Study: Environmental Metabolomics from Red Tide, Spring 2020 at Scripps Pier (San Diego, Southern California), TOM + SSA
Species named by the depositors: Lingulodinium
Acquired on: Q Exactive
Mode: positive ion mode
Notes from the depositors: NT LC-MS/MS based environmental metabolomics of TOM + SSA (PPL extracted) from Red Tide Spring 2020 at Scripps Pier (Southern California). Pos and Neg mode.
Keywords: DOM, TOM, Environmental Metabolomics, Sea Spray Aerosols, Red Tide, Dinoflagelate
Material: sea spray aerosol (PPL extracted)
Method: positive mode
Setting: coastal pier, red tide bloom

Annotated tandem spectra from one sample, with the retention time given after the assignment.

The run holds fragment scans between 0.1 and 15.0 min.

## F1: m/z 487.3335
487.3339; 7% (C30H48O3P+ precursor)
431.2711; 33% (C26H40O3P+ (loss of C4H8))
375.2085; 100% (C22H32O3P+)
319.1458; 54% (C18H24O3P+)
263.0832; 33% (C14H16O3P+)
Assignment: C30H48O3P+; most likely C30H47O3P as [M+H]+. No structure assigned. Likely class: Benzene and substituted derivatives. (p = 0.98). Retention 11.96 min.
Structure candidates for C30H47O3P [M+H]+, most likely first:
- CCP(=O)(Oc1ccc(C(C)(C)C)cc1C(C)(C)C)Oc1ccc(C(C)(C)C)cc1C(C)(C)C (in silico): 0.08
- bis(2,4-ditert-butyl-6-methylphenyl) hydrogen phosphite, Cc1cc(C(C)(C)C)cc(C(C)(C)C)c1OP(O)Oc1c(C)cc(C(C)(C)C)cc1C(C)(C)C: 0.06
- bis(2,4-ditert-butylphenyl) ethyl phosphite, CCOP(Oc1ccc(C(C)(C)C)cc1C(C)(C)C)Oc1ccc(C(C)(C)C)cc1C(C)(C)C: 0.04
- bis(2,6-ditert-butyl-4-methylphenyl) hydrogen phosphite, Cc1cc(C(C)(C)C)c(OP(O)Oc2c(C(C)(C)C)cc(C)cc2C(C)(C)C)c(C(C)(C)C)c1: 0.04
- none of these: 0.78

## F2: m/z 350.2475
350.2478; 100% (C24H32NO+ precursor)
332.2372; 18% (C24H30N+ (loss of H2O))
264.1385; 5% (C18H18NO+ (loss of C6H14))
247.1357; 3%
246.1278; 5%
236.1436; 2%
224.1068; 6% (C15H14NO+)
206.0965; 62% (C15H12N+)
151.0967; 2%
89.0603; 3%
85.1018; 6% (C6H13+)
Assignment: Composition C24H32NO+; not identified further. (p = 0.99). Retention 11.16 min.

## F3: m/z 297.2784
297.2786; 100% (C19H37O2+ precursor)
261.2574; 15% (C19H33+ (loss of 2 H2O))
165.1642; 8% (C12H21+)
163.1480; 9% (C12H19+)
151.1485; 12% (C11H19+)
149.1326; 13% (C11H17+)
137.1327; 15% (C10H17+)
135.1172; 13% (C10H15+)
123.1170; 25% (C9H15+)
121.1014; 15%
113.0965; 9% (C7H13O+)
111.1173; 13% (C8H15+)
109.1016; 48% (C8H13+)
107.0861; 13% (C8H11+)
99.0808; 8% (C6H11O+)
97.1017; 30% (C7H13+)
95.0860; 62% (C7H11+)
93.0704; 11% (C7H9+)
85.1018; 9% (C6H13+)
85.0655; 17% (C5H9O+)
83.0862; 28% (C6H11+)
81.0705; 42% (C6H9+)
Assignment: C19H37O2+; most likely C19H36O2 as [M+H]+. No structure assigned. (p = 0.78). Retention 11.04 min.

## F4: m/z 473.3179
473.3178; 7% (C29H46O3P+ precursor)
417.2552; 33% (C25H38O3P+ (loss of C4H8))
361.1926; 100% (C21H30O3P+)
305.1300; 50% (C17H22O3P+)
249.0674; 32% (C13H14O3P+)
Assignment: C29H46O3P+; most likely C29H45O3P as [M+H]+. No structure assigned. Likely class: Benzene and substituted derivatives. (p = 0.93). Retention 11.70 min.
Structure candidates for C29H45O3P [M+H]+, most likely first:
- CC(C)(C)c1ccc(OP(C)(=O)Oc2ccc(C(C)(C)C)cc2C(C)(C)C)c(C(C)(C)C)c1: 0.25
- bis(2,4-ditert-butylphenyl) methyl phosphite, COP(Oc1ccc(C(C)(C)C)cc1C(C)(C)C)Oc1ccc(C(C)(C)C)cc1C(C)(C)C: 0.14
- Cc1cc(C(C)(C)C)c(OP(O)Oc2ccc(C(C)(C)C)cc2C(C)(C)C)c(C(C)(C)C)c1: 0.11
- none of these: 0.50

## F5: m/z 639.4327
639.4322; 13% (C33H59N4O8+ precursor)
611.4374; 40% (C32H59N4O7+ (loss of CO))
583.2508; 5%
527.1887; 4%
458.3234; 8% (C23H44N3O6+)
440.3112; 5%
369.1837; 5%
327.2279; 28% (C17H31N2O4+)
299.2327; 29% (C16H31N2O3+)
285.2176; 13% (C15H29N2O3+)
228.1592; 16% (C12H22NO3+)
181.0267; 5%
172.1343; 5% (C9H18NO2+)
154.1236; 4%
146.1175; 5% (C7H16NO2+)
140.1439; 3%
100.1126; 100% (C6H14N+)
86.0970; 20% (C5H12N+)
83.0501; 4%
Assignment: C33H59N4O8+; most likely C33H58N4O8 as [M+H]+. No structure assigned. Likely class: Peptidomimetics. (p = 0.98). Retention 10.95 min.
Structure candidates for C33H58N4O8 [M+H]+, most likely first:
- Sporidesmolide-I, CC(C)CC1N=C(O)C(C(C)C)N=C(O)C(C(C)C)OC(=O)C(CC(C)C)N(C)C(=O)C(C(C)C)N=C(O)C(C(C)C)OC1=O: 0.30
- CC(C)CC1NC(=O)C(C(C)C)NC(=O)CC(C)COC(=O)C(CC(C)C)N(C)C(=O)C(C(C)C)NC(=O)C(C(C)C)OC1=O: 0.15
- none of these: 0.55

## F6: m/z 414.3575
396.3481; 14% (C24H46NO3+ (loss of H2O))
293.2847; 8% (C20H37O+)
275.2749; 4%
125.1327; 3%
111.1172; 10% (C8H15+)
109.1018; 5% (C8H13+)
104.0711; 100% (C4H10NO2+)
102.0553; 12% (C4H8NO2+)
97.1017; 18% (C7H13+)
95.0860; 7% (C7H11+)
85.1019; 3%
83.0862; 20% (C6H11+)
81.0706; 5% (C6H9+)
Assignment: Composition C24H48NO4+; not identified further. (p = 1.00). Retention 11.12 min.

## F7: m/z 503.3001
503.2956; 16% (C29H43O7+ precursor)
401.2327; 30% (C24H33O5+)
387.2167; 14% (C23H31O5+)
373.1646; 23% (C21H25O6+)
369.2066; 28% (C23H29O4+)
345.1697; 78% (C20H25O5+)
341.2111; 87% (C22H29O3+)
327.1588; 25% (C20H23O4+)
313.1425; 14%
301.1796; 16% (C19H25O3+)
299.1642; 100% (C19H23O3+)
285.1487; 57% (C18H21O3+)
271.0964; 12% (C16H15O4+)
257.0810; 22% (C15H13O4+)
245.1171; 17% (C15H17O3+)
243.1015; 31% (C15H15O3+)
239.0696; 10%
233.1538; 31% (C15H21O2+)
229.0860; 31% (C14H13O3+)
213.0913; 13% (C14H13O2+)
211.0755; 23% (C14H11O2+)
185.0961; 18% (C13H13O+)
Assignment: Composition C29H43O7+; not identified further. (p = 0.94). Retention 11.02 min.

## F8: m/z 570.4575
371.2276; 29% (C16H35O9+)
327.2015; 3%
283.1751; 4%
177.1122; 20% (C8H17O4+)
133.0861; 68% (C6H13O3+)
89.0603; 100% (C4H9O2+)
87.0447; 4% (C4H7O2+)
Assignment: C29H64NO9+; most likely C29H60O9 as [M+NH4]+. No structure assigned. Likely class: Organooxygen compounds. (p = 0.96). Retention 10.94 min.
Structure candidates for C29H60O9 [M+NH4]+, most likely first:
- CCCCCCCCCCCC(C)OCCOCCOCCOCCOCCOCCOCCOCCO: 0.26
- CCCCCCCCCCCCCOCCOCCOCCOCCOCCOCCOCCOCCO: 0.14
- CCCCCCCCCCC(CC)OCCOCCOCCOCCOCCOCCOCCOCCO (in silico): 0.04
- CCCCCCC(CCCCCC)OCCOCCOCCOCCOCCOCCOCCOCCO (in silico): 0.03
- none of these: 0.53

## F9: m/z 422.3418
422.3403; 78% (C29H44NO+ precursor)
310.2165; 100% (C21H28NO+)
198.0915; 46% (C13H12NO+)
Assignment: C29H44NO+; most likely C29H43NO as [M+H]+. No structure assigned. (p = 0.72). Retention 11.93 min.

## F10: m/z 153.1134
153.1135; 63% (C7H13N4+ precursor)
136.0870; 34% (C7H10N3+ (loss of NH3))
135.0799; 6%
126.1027; 4%
123.0749; 4%
112.0873; 100% (C5H10N3+ (loss of C2H3N))
111.0918; 28% (C6H11N2+ (loss of CH2N2))
111.0797; 58%
110.0717; 45% (C5H8N3+ (loss of C2H5N))
109.0763; 7% (C6H9N2+ (loss of CH4N2))
107.0859; 7%
95.0609; 23% (C5H7N2+ (loss of C2H6N2))
95.0497; 6%
93.0704; 7%
85.0767; 17% (C4H9N2+ (loss of C3H4N2))
83.0610; 4% (C4H7N2+ (loss of C3H6N2))
Assignment: Composition C7H13N4+; not identified further. (p = 1.00). Retention 11.92 min.

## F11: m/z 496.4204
283.1752; 49% (C12H27O7+)
239.1486; 3%
195.1236; 3%
177.1122; 13%
133.0861; 60%
117.0914; 13% (C6H13O2+)
113.1327; 3%
97.1019; 4% (C7H13+)
89.0603; 100%
85.1018; 5% (C6H13+)
Assignment: C26H58NO7+; most likely C26H54O7 as [M+NH4]+. No structure assigned. Likely class: Organooxygen compounds. (p = 0.90). Retention 11.15 min.
Structure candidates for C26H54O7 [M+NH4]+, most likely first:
- 3,6,9,12,15,18-Hexaoxadotriacontan-1-ol, CCCCCCCCCCCCCCOCCOCCOCCOCCOCCOCCO: 0.30
- CCCCCCCCCCCCC(C)OCCOCCOCCOCCOCCOCCO (in silico): 0.07
- none of these: 0.63

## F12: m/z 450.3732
450.3727; 55% (C31H48NO+ precursor)
324.2324; 100% (C22H30NO+)
198.0915; 52% (C13H12NO+)
85.1019; 11% (C6H13+)
Assignment: Best ion formula, uncertain: C31H48NO+. (p = 0.68). Retention 12.84 min.
Structure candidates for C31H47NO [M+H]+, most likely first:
- 1-(4-nonoxyphenyl)-N-(4-nonylphenyl)methanimine, CCCCCCCCCOc1ccc(C=Nc2ccc(CCCCCCCCC)cc2)cc1: 0.04
- CC(C)CC(C)CC(C)c1ccc2c(c1)COc1cc(C(C)CC(C)CC(C)C)ccc1N2: 0.03
- CCCCCCC(C)(C)c1ccc(N(C=O)c2ccc(C(C)(C)CCCCCC)cc2)cc1 (in silico): 0.03
- none of these: 0.90

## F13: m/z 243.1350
243.1361; 22% (C12H15N6+ precursor)
220.1194; 88%
202.1088; 100% (C10H12N5+ (loss of C2H3N))
179.0928; 43%
175.0990; 3%
163.0982; 4% (C8H11N4+ (loss of C4H4N2))
161.0822; 84% (C8H9N4+ (loss of C4H6N2))
134.0716; 4% (C7H8N3+)
121.0637; 3%
120.0556; 9% (C6H6N3+)
109.1019; 4%
Assignment: Composition C12H15N6+; not identified further. Another ion of the same compound would help confirm this. (p = 0.97). Retention 12.10 min.

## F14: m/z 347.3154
151.0966; 35% (C6H15O4+)
133.0862; 17%
107.0708; 4% (C4H11O3+)
89.0603; 100%
85.1018; 17% (C6H13+)
Assignment: Composition C20H43O4+; not identified further. (p = 1.00). Retention 11.28 min.

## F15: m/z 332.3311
332.3313; 100% (C23H42N+ precursor)
240.2687; 24% (C16H34N+ (loss of C7H8))
119.0855; 3% (C9H11+)
91.0548; 44% (C7H7+)
Assignment: Composition C23H42N+; not identified further. Likely class: Benzene and substituted derivatives. (p = 1.00). Retention 12.52 min.

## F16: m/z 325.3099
325.3107; 100% (C21H41O2+ precursor)
191.1803; 9%
177.1645; 10% (C13H21+)
163.1481; 10% (C12H19+)
151.1484; 14% (C11H19+)
149.1325; 17% (C11H17+)
137.1325; 12% (C10H17+)
135.1171; 16% (C10H15+)
123.1172; 37% (C9H15+)
121.1020; 10%
113.0968; 11% (C7H13O+)
111.1174; 16% (C8H15+)
109.1016; 58% (C8H13+)
107.0860; 13% (C8H11+)
99.0809; 11% (C6H11O+)
97.1017; 42% (C7H13+)
95.0860; 59% (C7H11+)
93.0706; 14% (C7H9+)
85.1020; 11% (C6H13+)
85.0654; 14% (C5H9O+)
83.0861; 37% (C6H11+)
81.0705; 47% (C6H9+)
Assignment: C21H41O2+; most likely C21H40O2 as [M+H]+. No structure assigned. (p = 0.74). Retention 11.31 min.
